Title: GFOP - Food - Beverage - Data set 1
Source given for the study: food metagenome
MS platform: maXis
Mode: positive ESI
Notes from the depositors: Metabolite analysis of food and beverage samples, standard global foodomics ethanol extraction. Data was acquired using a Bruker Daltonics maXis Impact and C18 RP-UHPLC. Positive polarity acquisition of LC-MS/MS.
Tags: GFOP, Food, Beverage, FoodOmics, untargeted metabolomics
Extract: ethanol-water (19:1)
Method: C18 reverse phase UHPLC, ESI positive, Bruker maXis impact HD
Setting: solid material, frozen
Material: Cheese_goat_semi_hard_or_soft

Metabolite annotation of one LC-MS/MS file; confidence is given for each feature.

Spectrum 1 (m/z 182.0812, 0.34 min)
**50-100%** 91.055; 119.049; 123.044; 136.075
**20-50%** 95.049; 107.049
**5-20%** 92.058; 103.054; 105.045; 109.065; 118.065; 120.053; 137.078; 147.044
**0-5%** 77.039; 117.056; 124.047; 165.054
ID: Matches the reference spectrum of Tyrosine. Formula C9H11NO3, ion [M+H]+, structure NC(Cc1ccc(O)cc1)C(=O)O. Class: Organic acids and derivatives / Carboxylic acids and derivatives.
Peak formulas, by exact mass: 165.054: C9H9O3+ loss of NH3; 147.044: C9H7O2+ loss of H2O + NH3; 136.075: C8H10NO+ tyrosine immonium; 123.044: C7H7O2+ loss of C2H5NO; 119.049: C8H7O+ loss of CH5NO2; 118.065: C8H8N+ loss of CH2O2 + H2O; 109.065: C7H9O+ from *Cc1ccc(O)cc1; 107.049: C7H7O+ hydroxybenzyl; 103.054: C8H7+ loss of CH5NO3; 95.049: C6H7O+ from *c1ccc(O)cc1; 91.055: C7H7+ benzyl/tropylium; 77.039: C6H5+ phenyl

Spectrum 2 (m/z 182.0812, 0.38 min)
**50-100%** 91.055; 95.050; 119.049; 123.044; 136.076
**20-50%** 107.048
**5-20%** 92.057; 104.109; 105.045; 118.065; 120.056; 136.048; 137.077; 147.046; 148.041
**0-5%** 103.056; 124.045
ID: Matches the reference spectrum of Tyrosine. Formula C9H11NO3, ion [M+H]+, structure NC(Cc1ccc(O)cc1)C(=O)O. Belongs to Organic acids and derivatives > Carboxylic acids and derivatives.
Peak formulas, by exact mass: 136.076: C8H10NO+ tyrosine immonium; 123.044: C7H7O2+ loss of C2H5NO; 119.049: C8H7O+ loss of CH5NO2; 118.065: C8H8N+ loss of CH2O2 + H2O; 107.048: C7H7O+ hydroxybenzyl; 95.050: C6H7O+ from *c1ccc(O)cc1; 91.055: C7H7+ benzyl/tropylium

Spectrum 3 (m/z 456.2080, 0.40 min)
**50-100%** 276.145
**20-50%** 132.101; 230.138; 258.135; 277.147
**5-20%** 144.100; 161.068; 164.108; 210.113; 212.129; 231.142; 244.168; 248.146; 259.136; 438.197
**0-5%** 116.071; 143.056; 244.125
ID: Ion C18H34NO12+, likely [M+H]+ of C18H33NO12; structure open.
Chance of each structure for C18H33NO12 [M+H]+: CC(C)CC(NCC1(O)OCC(O)C(OC2OC(CO)C(O)C(O)C2O)C1O)C(=O)O 23%; CC(C)CC(NCC1(O)OC(CO)C(OC2OC(CO)C(O)C(O)C2O)C1O)C(=O)O 13%; other 64%
Peak formulas, by exact mass: 438.197: C18H32NO11+ loss of H2O; 276.145: C12H22NO6+ loss of C6H12O6; 244.168: C16H22NO+; 230.138: C11H20NO4+; 212.129: C11H18NO3+; 210.113: C11H16NO3+; 132.101: C6H14NO2+; 116.071: C5H10NO2+

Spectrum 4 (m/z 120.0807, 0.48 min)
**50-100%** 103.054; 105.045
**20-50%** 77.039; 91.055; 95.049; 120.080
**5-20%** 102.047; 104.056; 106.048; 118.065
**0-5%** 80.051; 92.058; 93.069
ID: The ion is C8H10N+.
Peak formulas, by exact mass: 120.080: precursor; 103.054: C8H7+ loss of NH3; 91.055: C7H7+ loss of CH3N; 77.039: C6H5+ loss of C2H5N

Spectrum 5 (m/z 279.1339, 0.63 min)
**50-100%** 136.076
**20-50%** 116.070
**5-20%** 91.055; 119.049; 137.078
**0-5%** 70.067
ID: C14H18N2O4, seen as [M+H]+. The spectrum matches tyrosyl-proline, NC(Cc1ccc(O)cc1)C(=O)N1CCCC1C(=O)O (MSI level 2). Isomers are not excluded. Compound class: Organic acids and derivatives / Carboxylic acids and derivatives.
Peak formulas, by exact mass: 136.076: C8H10NO+ tyrosine immonium; 119.049: C8H7O+ loss of C6H12N2O3; 116.070: C5H10NO2+ from *N1CCCC1C(=O)O; 91.055: C7H7+ benzyl/tropylium

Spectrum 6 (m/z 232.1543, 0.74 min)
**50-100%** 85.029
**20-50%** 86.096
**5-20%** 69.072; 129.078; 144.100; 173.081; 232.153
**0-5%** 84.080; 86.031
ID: The ion is C11H22NO4+. Likely class: Fatty Acyls.
Peak formulas, by exact mass: 232.153: precursor; 173.081: C8H13O4+ loss of C3H9N; 86.096: C5H12N+ loss of C6H10O4; 85.029: C4H5O2+ loss of C7H17NO2

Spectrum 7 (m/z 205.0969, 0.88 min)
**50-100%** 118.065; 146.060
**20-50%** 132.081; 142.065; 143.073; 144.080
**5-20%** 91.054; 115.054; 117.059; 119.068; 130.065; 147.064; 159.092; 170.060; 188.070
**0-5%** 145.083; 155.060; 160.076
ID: Neutral formula C11H12N2O2 ([M+H]+); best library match Tryptophan, SMILES NC(Cc1c[nH]c2ccccc12)C(=O)O. Regioisomers cannot be ruled out by MS2. Belongs to Indoles and derivatives.
Peak formulas, by exact mass: 188.070: C11H10NO2+ loss of NH3; 170.060: C11H8NO+ loss of H2O + NH3; 159.092: C10H11N2+ tryptophan immonium; 146.060: C9H8NO+ loss of C2H5NO; 144.080: C10H10N+ loss of CH3NO2; 143.073: C10H9N+•; 142.065: C10H8N+ loss of CH5NO2; 132.081: C9H10N+ from *Cc1c[nH]c2ccccc12; 130.065: C9H8N+ indolylmethyl (quinolinium); 118.065: C8H8N+ from *c1c[nH]c2ccccc12; 115.054: C9H7+ loss of C2H6N2O2; 91.054: C7H7+ loss of C4H6N2O2

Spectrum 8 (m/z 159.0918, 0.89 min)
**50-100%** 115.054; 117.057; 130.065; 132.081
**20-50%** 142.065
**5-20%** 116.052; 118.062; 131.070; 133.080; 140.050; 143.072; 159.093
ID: Ion C10H11N2+, likely [M+H]+ of C10H10N2; structure open. Likely class: Indoles and derivatives.
Chance of each structure for C10H10N2 [M+H]+: 1,2,3,4-tetrahydropyrrolo[2,3-b]indole, c1ccc2c3c([nH]c2c1)NCC3 39%; 3-(aziridin-2-yl)-1H-indole, c1ccc2c(C3CN3)c[nH]c2c1 10%; 2-(1H-indol-3-yl)ethanimine, N=CCc1c[nH]c2ccccc12 6%; other 45%
Peak formulas, by exact mass: 159.093: precursor; 142.065: C10H8N+ loss of NH3; 132.081: C9H10N+ loss of HCN; 130.065: C9H8N+ loss of CH3N; 117.057: C8H7N+•; 115.054: C9H7+ loss of CH4N2

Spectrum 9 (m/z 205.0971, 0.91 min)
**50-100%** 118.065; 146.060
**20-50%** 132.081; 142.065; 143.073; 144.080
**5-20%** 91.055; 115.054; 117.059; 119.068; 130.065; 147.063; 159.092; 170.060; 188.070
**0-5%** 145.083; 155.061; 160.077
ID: Level 2: Tryptophan | C11H12N2O2 | [M+H]+ | NC(Cc1c[nH]c2ccccc12)C(=O)O A positional isomer or stereoisomer could give the same spectrum. Belongs to Organoheterocyclic compounds / Indoles and derivatives.
Peak formulas, by exact mass: 188.070: C11H10NO2+ loss of NH3; 170.060: C11H8NO+ loss of H2O + NH3; 159.092: C10H11N2+ tryptophan immonium; 146.060: C9H8NO+ loss of C2H5NO; 144.080: C10H10N+ loss of CH3NO2; 143.073: C10H9N+•; 142.065: C10H8N+ loss of CH5NO2; 132.081: C9H10N+ from *Cc1c[nH]c2ccccc12; 130.065: C9H8N+ indolylmethyl (quinolinium); 118.065: C8H8N+ from *c1c[nH]c2ccccc12; 115.054: C9H7+ loss of C2H6N2O2; 91.055: C7H7+ loss of C4H6N2O2

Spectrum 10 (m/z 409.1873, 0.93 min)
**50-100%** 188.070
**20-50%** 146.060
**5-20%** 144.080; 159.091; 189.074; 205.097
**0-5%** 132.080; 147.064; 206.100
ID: The ion is C22H25N4O4+. Likely class: Indoles and derivatives.
Chance of each structure for C11H12N2O2 [2M+H]+: Tryptophan, NC(Cc1c[nH]c2ccccc12)C(=O)O 30%; other 70%
Peak formulas, by exact mass: 205.097: C11H13N2O2+; 188.070: C11H10NO2+; 159.091: C10H11N2+; 146.060: C9H8NO+; 144.080: C10H10N+

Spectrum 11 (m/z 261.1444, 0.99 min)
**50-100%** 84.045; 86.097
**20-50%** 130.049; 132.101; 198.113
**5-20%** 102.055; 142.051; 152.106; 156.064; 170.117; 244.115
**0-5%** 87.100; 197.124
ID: Neutral formula C11H20N2O5 ([M+H]+); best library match gamma-Glutamylleucine, SMILES C(CC(N)C(=O)O)C(=O)NC(CC(C)C)C(=O)O. Regioisomers cannot be ruled out by MS2. Belongs to Organic acids and derivatives / Carboxylic acids and derivatives.
Peak formulas, by exact mass: 198.113: C10H16NO3+ loss of CH5NO2; 170.117: C9H16NO2+ loss of C2H5NO3; 152.106: C9H14NO+ loss of C2H7NO4; 132.101: C6H14NO2+ loss of C5H7NO3; 130.049: C5H8NO3+ loss of C6H13NO2; 86.097: C5H12N+ loss of C6H9NO5; 84.045: C4H6NO+ loss of C7H15NO4

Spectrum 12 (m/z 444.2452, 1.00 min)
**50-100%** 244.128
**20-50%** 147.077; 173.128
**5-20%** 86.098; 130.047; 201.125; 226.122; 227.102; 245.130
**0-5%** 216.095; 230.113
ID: Ion C19H34N5O7+, likely [M+H]+ of C19H33N5O7; structure open.
Chance of each structure for C19H33N5O7 [M+H]+: CCC(C)C(NC(=O)C(N)CO)C(=O)N1CCCC1C(=O)NC(CCC(N)=O)C(=O)O (in silico) 13%; CC(C)CC(NC(=O)C(N)CO)C(=O)N1CCCC1C(=O)NC(CCC(N)=O)C(=O)O (in silico) 6%; other 81%
Peak formulas, by exact mass: 244.128: C10H18N3O4+; 230.113: C9H16N3O4+; 227.102: C10H15N2O4+; 226.122: C15H16NO+; 173.128: C8H17N2O2+; 147.077: C5H11N2O3+

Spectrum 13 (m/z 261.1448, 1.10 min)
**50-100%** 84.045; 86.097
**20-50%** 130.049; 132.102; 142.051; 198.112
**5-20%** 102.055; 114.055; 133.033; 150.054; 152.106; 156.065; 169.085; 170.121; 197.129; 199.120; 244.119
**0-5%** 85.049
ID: gamma-Glutamylleucine, CC(C)CC(NC(=O)CCC(N)C(=O)O)C(=O)O or a close isomer (C11H20N2O5, [M+H]+). Likely class: Carboxylic acids and derivatives.
Chance of each structure for C11H20N2O5 [M+H]+: gamma-Glutamylleucine, CC(C)CC(NC(=O)CCC(N)C(=O)O)C(=O)O 48%; gamma-Glu-Ile, CCC(C)C(NC(=O)CCC(N)C(=O)O)C(=O)O 5%; CC(C)CC(NC(CCC(N)=O)C(=O)O)C(=O)O 4%; Glu-Leu, CC(C)CC(NC(=O)C(N)CCC(=O)O)C(=O)O 3%; other 40%
Peak formulas, by exact mass: 244.119: C11H18NO5+ loss of NH3; 198.112: C10H16NO3+ loss of CH5NO2; 197.129: C10H17N2O2+ loss of CH2O2 + H2O; 169.085: C9H13O3+ loss of C2H8N2O2; 156.065: C7H10NO3+ loss of C4H11NO2; 152.106: C9H14NO+ loss of C2H7NO4; 150.054: C8H8NO2+ loss of C3H13NO3; 142.051: C6H8NO3+ loss of C5H13NO2; 132.102: C6H14NO2+ loss of C5H7NO3; 130.049: C5H8NO3+ loss of C6H13NO2; 114.055: C5H8NO2+ loss of C6H13NO3; 102.055: C4H8NO2+ loss of C7H13NO3; 86.097: C5H12N+ loss of C6H9NO5; 84.045: C4H6NO+ loss of C7H15NO4

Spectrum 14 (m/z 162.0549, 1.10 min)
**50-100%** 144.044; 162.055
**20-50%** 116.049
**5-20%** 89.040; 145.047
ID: Ion C9H8NO2+, likely [M+H]+ of C9H7NO2; structure open.
Chance of each structure for C9H7NO2 [M+H]+: 2,4-Quinolinediol, Oc1cc(O)c2ccccc2n1 11%; 2,8-Quinolinediol, O=c1ccc2cccc(O)c2[nH]1 6%; quinoline-2,6-diol, Oc1ccc2nc(O)ccc2c1 4%; 7-hydroxy-1H-quinolin-2-one, O=c1ccc2ccc(O)cc2[nH]1 4%; other 75%
Peak formulas, by exact mass: 162.055: precursor; 144.044: C9H6NO+ loss of H2O; 116.049: C8H6N+ loss of CH2O2

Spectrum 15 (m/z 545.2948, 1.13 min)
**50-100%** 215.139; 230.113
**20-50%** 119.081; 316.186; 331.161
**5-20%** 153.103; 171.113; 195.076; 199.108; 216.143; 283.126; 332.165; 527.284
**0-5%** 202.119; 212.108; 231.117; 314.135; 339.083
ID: Ion C23H41N6O9+, likely [M+H]+ of C23H40N6O9; structure open. Likely class: Carboxylic acids and derivatives.
Chance of each structure for C23H40N6O9 [M+H]+: CC(C)C(NC(=O)C1CCCN1C(=O)C(NC(=O)C(CCC(N)=O)NC(=O)C(N)C(C)O)C(C)O)C(=O)O (in silico) 22%; other 78%
Peak formulas, by exact mass: 527.284: C23H39N6O8+ loss of H2O; 331.161: C13H23N4O6+; 316.186: C14H26N3O5+; 314.135: C13H20N3O6+; 230.113: C9H16N3O4+; 215.139: C10H19N2O3+; 212.108: C14H14NO+; 202.119: C8H16N3O3+; 199.108: C9H15N2O3+; 195.076: C9H11N2O3+; 171.113: C8H15N2O2+; 153.103: C8H13N2O+; 119.081: C4H11N2O2+

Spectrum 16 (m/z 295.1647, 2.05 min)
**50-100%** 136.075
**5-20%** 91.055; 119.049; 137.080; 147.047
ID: H-Tyr-Leu-OH, CC(C)CC(NC(=O)C(N)Cc1ccc(O)cc1)C(=O)O or a close isomer (C15H22N2O4, [M+H]+). Likely class: Carboxylic acids and derivatives.
Chance of each structure for C15H22N2O4 [M+H]+: H-Tyr-Leu-OH, CC(C)CC(NC(=O)C(N)Cc1ccc(O)cc1)C(=O)O 41%; H-Tyr-Ile-OH, CCC(C)C(NC(=O)C(N)Cc1ccc(O)cc1)C(=O)O 9%; other 50%
Peak formulas, by exact mass: 136.075: C8H10NO+ loss of C7H13NO3; 119.049: C8H7O+ loss of C7H16N2O3; 91.055: C7H7+

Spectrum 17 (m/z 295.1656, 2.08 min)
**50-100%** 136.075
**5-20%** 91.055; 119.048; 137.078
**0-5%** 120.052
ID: H-Tyr-Leu-OH, CC(C)CC(NC(=O)C(N)Cc1ccc(O)cc1)C(=O)O or a close isomer (C15H22N2O4, [M+H]+). Likely class: Carboxylic acids and derivatives.
Chance of each structure for C15H22N2O4 [M+H]+: H-Tyr-Leu-OH, CC(C)CC(NC(=O)C(N)Cc1ccc(O)cc1)C(=O)O 41%; H-Tyr-Ile-OH, CCC(C)C(NC(=O)C(N)Cc1ccc(O)cc1)C(=O)O 9%; other 50%
Peak formulas, by exact mass: 136.075: C8H10NO+ loss of C7H13NO3; 119.048: C8H7O+ loss of C7H16N2O3; 91.055: C7H7+

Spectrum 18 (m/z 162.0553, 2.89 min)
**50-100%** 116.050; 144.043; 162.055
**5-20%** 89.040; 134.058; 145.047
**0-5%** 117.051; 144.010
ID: Ion C9H8NO2+, likely [M+H]+ of C9H7NO2; structure open.
Chance of each structure for C9H7NO2 [M+H]+: 2,4-Quinolinediol, Oc1cc(O)c2ccccc2n1 11%; 2,8-Quinolinediol, O=c1ccc2cccc(O)c2[nH]1 6%; quinoline-2,6-diol, Oc1ccc2nc(O)ccc2c1 4%; 7-hydroxy-1H-quinolin-2-one, O=c1ccc2ccc(O)cc2[nH]1 4%; other 75%
Peak formulas, by exact mass: 162.055: precursor; 144.043: C9H6NO+ loss of H2O; 116.050: C8H6N+ loss of CH2O2; 89.040: C7H5+ loss of C2H3NO2

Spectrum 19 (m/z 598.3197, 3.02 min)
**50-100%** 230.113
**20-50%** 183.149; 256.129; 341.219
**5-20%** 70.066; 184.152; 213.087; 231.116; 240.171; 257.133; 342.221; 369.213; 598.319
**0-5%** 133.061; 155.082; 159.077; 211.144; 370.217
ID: Ion C26H44N7O9+, likely [M+H]+ of C26H43N7O9; structure open. Likely class: Polypeptides.
Chance of each structure for C26H43N7O9 [M+H]+: CCC(C)C(NC(=O)C1CCCN1C(=O)CNC(=O)C(N)C(C)O)C(=O)N1CCCC1C(=O)NC(CC(N)=O)C(=O)O (in silico) 15%; other 85%
Peak formulas, by exact mass: 598.319: precursor; 240.171: C12H22N3O2+; 183.149: C10H19N2O+; 159.077: C6H11N2O3+; 155.082: C7H11N2O2+; 70.066: C4H8N+

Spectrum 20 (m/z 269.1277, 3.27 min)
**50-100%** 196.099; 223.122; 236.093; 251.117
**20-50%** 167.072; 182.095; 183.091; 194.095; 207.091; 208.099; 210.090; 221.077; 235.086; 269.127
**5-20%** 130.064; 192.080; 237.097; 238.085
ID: Ion C16H17N2O2+, likely [M+H]+ of C16H16N2O2; structure open.
Chance of each structure for C16H16N2O2 [M+H]+: Rugulovasine B, CNC1Cc2c[nH]c3cccc(c23)C12C=C(C)C(=O)O2 29%; CC1=CC2(O)c3cccc4[nH]cc(c34)CC2N(C)C1=O 8%; other 63%
Peak formulas, by exact mass: 269.127: precursor; 251.117: C16H15N2O+ loss of H2O; 238.085: C15H12NO2+ loss of CH5N; 236.093: C15H12N2O+•; 235.086: C15H11N2O+ loss of CH6O; 223.122: C15H15N2+ loss of CH2O2; 210.090: C14H12NO+ loss of C2H5NO; 208.099: C14H12N2+•; 207.091: C14H11N2+ loss of C2H6O2; 196.099: C13H12N2+•; 194.095: C14H12N+ loss of C2H5NO2; 192.080: C14H10N+ loss of C2H7NO2; 183.091: C12H11N2+ loss of C4H6O2; 182.095: C13H12N+ loss of C3H5NO2; 167.072: C12H9N+•; 130.064: C9H8N+ loss of C7H9NO2

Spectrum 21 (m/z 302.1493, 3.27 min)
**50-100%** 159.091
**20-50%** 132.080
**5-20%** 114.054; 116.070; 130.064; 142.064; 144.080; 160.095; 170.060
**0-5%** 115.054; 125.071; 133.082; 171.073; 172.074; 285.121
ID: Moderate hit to trp-pro, NC(Cc1c[nH]c2ccccc12)C(=O)N1CCCC1C(=O)O; C16H19N3O3 as [M+H]+. The formula is firmer than the structure. (Carboxylic acids and derivatives).
Peak formulas, by exact mass: 285.121: C16H17N2O3+ loss of NH3; 170.060: C11H8NO+ loss of C5H12N2O2; 159.091: C10H11N2+ loss of C6H9NO3; 144.080: C10H10N+ loss of C6H10N2O3; 132.080: C9H10N+ loss of C7H10N2O3

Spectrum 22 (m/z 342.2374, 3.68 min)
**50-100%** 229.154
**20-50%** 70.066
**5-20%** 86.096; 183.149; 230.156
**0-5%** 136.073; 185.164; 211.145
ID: C17H31N3O4, seen as [M+H]+. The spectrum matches diprotin A, CCC(C)C(N)C(=O)N1CCCC1C(=O)NC(C(=O)O)C(C)CC (MSI level 2). No standard was run, so an isomer is possible. Belongs to Carboxylic acids and derivatives.
Peak formulas, by exact mass: 229.154: C11H21N2O3+ loss of C6H11NO; 211.145: C11H19N2O2+ loss of C6H13NO2; 183.149: C10H19N2O+ loss of C7H13NO3; 86.096: C5H12N+; 70.066: C4H8N+

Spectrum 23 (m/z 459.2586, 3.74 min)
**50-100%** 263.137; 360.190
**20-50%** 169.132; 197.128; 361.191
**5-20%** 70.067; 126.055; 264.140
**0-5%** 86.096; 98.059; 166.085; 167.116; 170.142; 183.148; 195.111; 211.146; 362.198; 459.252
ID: Ion C24H35N4O5+, likely [M+H]+ of C24H34N4O5; structure open. Likely class: Polypeptides.
Chance of each structure for C24H34N4O5 [M+H]+: CC(C)C(N)C(=O)N1CCCC1C(=O)N1CCCC1C(=O)NC(Cc1ccccc1)C(=O)O (in silico) 23%; other 77%
Peak formulas, by exact mass: 360.190: C19H26N3O4+ loss of C5H9NO; 263.137: C14H19N2O3+ loss of C10H16N2O2; 197.128: C10H17N2O2+; 183.148: C10H19N2O+; 169.132: C9H17N2O+; 126.055: C6H8NO2+; 98.059: C5H8NO+

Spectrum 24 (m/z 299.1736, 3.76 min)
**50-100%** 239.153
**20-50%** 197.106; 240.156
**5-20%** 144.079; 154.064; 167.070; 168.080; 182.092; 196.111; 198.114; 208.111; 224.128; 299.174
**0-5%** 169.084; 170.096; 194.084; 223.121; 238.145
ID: Level 3: C18H22N2O2 | [M+H]+ | Roquefortine A or isomer | CC(=O)OC1C(C)CN(C)C2Cc3c[nH]c4cccc(c34)C12. Compound class: Alkaloids and derivatives / Ergoline and derivatives.
Peak formulas, by exact mass: 299.174: precursor; 239.153: C16H19N2+ loss of C2H4O2; 208.111: C15H14N+ loss of C3H9NO2; 197.106: C13H13N2+ loss of C5H10O2; 196.111: C14H14N+ loss of C4H9NO2; 168.080: C12H10N+ loss of C6H13NO2

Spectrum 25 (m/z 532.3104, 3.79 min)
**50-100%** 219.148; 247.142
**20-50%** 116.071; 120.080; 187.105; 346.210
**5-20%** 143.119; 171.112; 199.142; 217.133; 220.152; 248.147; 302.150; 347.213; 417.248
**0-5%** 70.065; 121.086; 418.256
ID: No confident match or formula.

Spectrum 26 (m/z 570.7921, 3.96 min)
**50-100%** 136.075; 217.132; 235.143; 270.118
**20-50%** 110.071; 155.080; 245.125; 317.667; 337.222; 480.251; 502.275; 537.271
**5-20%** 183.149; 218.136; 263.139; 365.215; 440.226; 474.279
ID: Not annotated.

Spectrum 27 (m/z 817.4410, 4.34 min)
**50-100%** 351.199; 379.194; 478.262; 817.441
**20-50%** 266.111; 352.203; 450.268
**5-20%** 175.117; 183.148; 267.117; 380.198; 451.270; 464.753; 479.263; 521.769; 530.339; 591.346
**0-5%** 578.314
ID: Unknown.

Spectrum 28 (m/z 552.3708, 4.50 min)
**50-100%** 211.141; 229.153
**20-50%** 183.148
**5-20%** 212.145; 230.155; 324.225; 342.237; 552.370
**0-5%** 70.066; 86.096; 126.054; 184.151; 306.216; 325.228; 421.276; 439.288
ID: Ion C28H50N5O6+, likely [M+H]+ of C28H49N5O6; structure open. Likely class: Carboxylic acids and derivatives.
Chance of each structure for C28H49N5O6 [M+H]+: CC(C)CC(N)C(=O)N1CCCC1C(=O)NC(CC(C)C)C(=O)N1CCCC1C(=O)NC(CC(C)C)C(=O)O 33%; CCC(C)C(N)C(=O)N1CCCC1C(=O)NC(C(=O)N1CCCC1C(=O)NC(C(=O)O)C(C)CC)C(C)CC (in silico) 10%; other 57%
Peak formulas, by exact mass: 552.370: precursor; 439.288: C22H39N4O5+ loss of C6H11NO; 342.237: C17H32N3O4+; 211.141: C9H17N5O+•

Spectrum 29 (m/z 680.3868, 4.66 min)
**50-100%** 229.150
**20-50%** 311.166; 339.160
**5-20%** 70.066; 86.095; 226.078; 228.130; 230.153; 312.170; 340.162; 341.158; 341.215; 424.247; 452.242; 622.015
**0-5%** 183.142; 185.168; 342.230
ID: Best formula C40H47F2N7O as [M+H]+; not identified further.
Peak formulas, by exact mass: 452.242: C28H30N5O+; 342.230: C19H28N5O+; 229.150: C12H19F2N2+; 228.130: C11H16F2N3+; 183.142: C6H17F2N4+; 86.095: C5H12N+; 70.066: C4H8N+
